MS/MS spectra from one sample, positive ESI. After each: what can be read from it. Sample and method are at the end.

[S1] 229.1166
m/z 84.044/10000 <C4H6NO+> | 72.081/6704 <C4H10N+> | 55.054/2100 <C4H7+> | 56.049/2052 <C3H6N+> | 70.065/1639 <C4H8N+> | 55.934/817 | 86.096/715 <C5H12N+> | 95.061/710 <C5H7N2+> | 91.055/519 <C7H7+> | 84.081/449 <C5H10N+>.
Result: C10H17N2O4+; most likely C10H16N2O4 as [M+H]+. No structure assigned. Estimated probability 0.73. RT 260 s.
Chance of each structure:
- H-glu-val-oh, CC(C)C(NC(=O)C(N)CCC(=O)O)C(=O)O as [M+H-H2O]+ 0.07
- 3-(3,6-dioxo-5-propan-2-ylpiperazin-2-yl)propanoic acid, CC(C)C1NC(=O)C(CCC(=O)O)NC1=O as [M+H]+ 0.05
- Pyroglutamylvaline, CC(C)C(NC(=O)C1CCC(=O)N1)C(=O)O as [M+H]+ 0.04
- something else 0.84

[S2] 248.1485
m/z 57.070/10000 <C4H9+> | 100.076/2556 <C5H10NO+> | 55.054/2546 <C4H7+> | 82.065/2307 <C5H8N+> | 74.023/1678 <C2H4NO2+> | 57.034/1547 <C3H5O+> | 101.060/1400 <C5H9O2+> | 56.050/1337 <C3H6N+> | 102.092/1276 <C5H12NO+> | 59.049/1166 <C3H7O+> | 72.081/1013 <C4H10N+> | 84.046/797 | 70.064/754 <C4H8N+> | 84.081/707 <C5H10N+> | 128.071/608 | 95.061/587 | 86.097/512 <C5H12N+> | 91.055/501 <C7H7+> | 83.048/498 <C5H7O+> | 75.043/451 | 58.072/430.
Result: C11H22NO5+; most likely C11H21NO5 as [M+H]+. No structure assigned. Estimated probability 0.96. RT 243 s.

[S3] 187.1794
m/z 86.096/10000 <C5H12N+> | 57.070/8257 <C4H9+> | 55.935/2150 | 69.070/1799 <C5H9+> | 126.968/1522 | 108.958/1179 | 56.942/916 | 62.929/878 | 82.065/719 <C5H8N+> | 55.054/563 <C4H7+> | 131.975/557 | 58.065/553 <C3H8N+> | 72.937/544 | 149.985/500 | 87.100/441 | 95.061/427 | 56.050/422 <C3H6N+> | 84.081/412 <C5H10N+>.
Result: C10H23N2O+; most likely C10H22N2O as [M+H]+. No structure assigned. Estimated probability 0.93. RT 194 s.

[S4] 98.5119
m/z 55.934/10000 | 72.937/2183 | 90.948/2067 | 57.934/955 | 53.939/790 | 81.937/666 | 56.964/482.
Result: No annotation. RT 218 s.

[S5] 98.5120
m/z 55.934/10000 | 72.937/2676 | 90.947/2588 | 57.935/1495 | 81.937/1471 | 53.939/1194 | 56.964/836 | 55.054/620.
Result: No confident match or formula. RT 254 s.

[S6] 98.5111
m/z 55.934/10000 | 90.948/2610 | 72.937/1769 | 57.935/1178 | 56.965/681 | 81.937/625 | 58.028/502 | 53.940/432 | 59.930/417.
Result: Unknown. RT 261 s.

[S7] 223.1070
m/z 120.081/10000 <C8H10N+> | 103.054/3867 <C8H7+> | 91.054/2539 <C7H7+> | 107.049/903 <C7H7O+> | 118.041/901 | 79.054/879 <C6H7+> | 121.084/875 | 58.065/795 <C3H8N+> | 93.070/707 <C7H9+> | 53.038/606 <C4H5+> | 56.942/606 | 131.975/580 | 108.959/557 | 45.033/533 <C2H5O+> | 97.969/520 | 126.969/452.
Result: C11H15N2O3+; most likely C11H14N2O3 as [M+H]+. No structure assigned. Estimated probability 0.84. RT 248 s.

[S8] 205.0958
m/z 118.065/10000 <C8H8N+ (loss of C3H5NO2)> | 91.054/7051 <C7H7+> | 143.073/6855 <C10H9N+•> | 115.055/5625 <C9H7+ (loss of C2H6N2O2)> | 117.057/3687 <C8H7N+•> | 130.065/3108 <C9H8N+ (loss of C2H5NO2)> | 132.081/2905 <C9H10N+ (loss of C2H3NO2)> | 116.059/1719 | 142.065/1686 <C10H8N+ (loss of CH5NO2)> | 144.078/1301 | 131.070/1257 | 162.066/1229 | 119.068/1176 | 105.070/1054 <C8H9+> | 150.102/1010 | 103.054/981 <C8H7+> | 55.934/928 | 117.069/913 <C9H9+ (loss of C2H4N2O2)> | 108.960/831 | 146.059/821 <C9H8NO+ (loss of C2H5NO)> | 95.060/753 <C5H7N2+> | 159.090/729 | 67.054/675 <C5H7+> | 128.049/675 <C9H6N+ (loss of C2H7NO2)> | 163.076/665 <C10H11O2+ (loss of CH2N2)> | 116.050/641 <C8H6N+ (loss of C3H7NO2)> | 79.054/602 <C6H7+> | 140.050/593 <C10H6N+ (loss of CH7NO2)>.
Result: C11H13N2O2+; most likely C11H12N2O2 as [M+H]+. No structure assigned. Estimated probability 0.95. RT 250 s.
Chance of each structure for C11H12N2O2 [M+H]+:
- Tryptophan, NC(Cc1c[nH]c2ccccc12)C(=O)O 0.30
- something else 0.70

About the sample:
Source: Scopalina hapalia
Study design: Crude dichloromethane-methanol extracts of the marine sponge Scopalina hapalia were analysed by LC-MS/MS for molecular networking and compound isolation. The runs are fractions or extracts of one sponge specimen.
Preparation in this study: Lyophilized sponge extracted with CH2Cl2/CH3OH (1:1), nonpolar lipids removed, fractionated by MPLC; UHPLC-HRMS/MS in positive mode on a Bruker instrument.
Material: marine sponge
Extract: dichloromethane-methanol (1:1) crude extract
Method: UHPLC-HRMS/MS positive mode
Project: Scopalina crude extracts
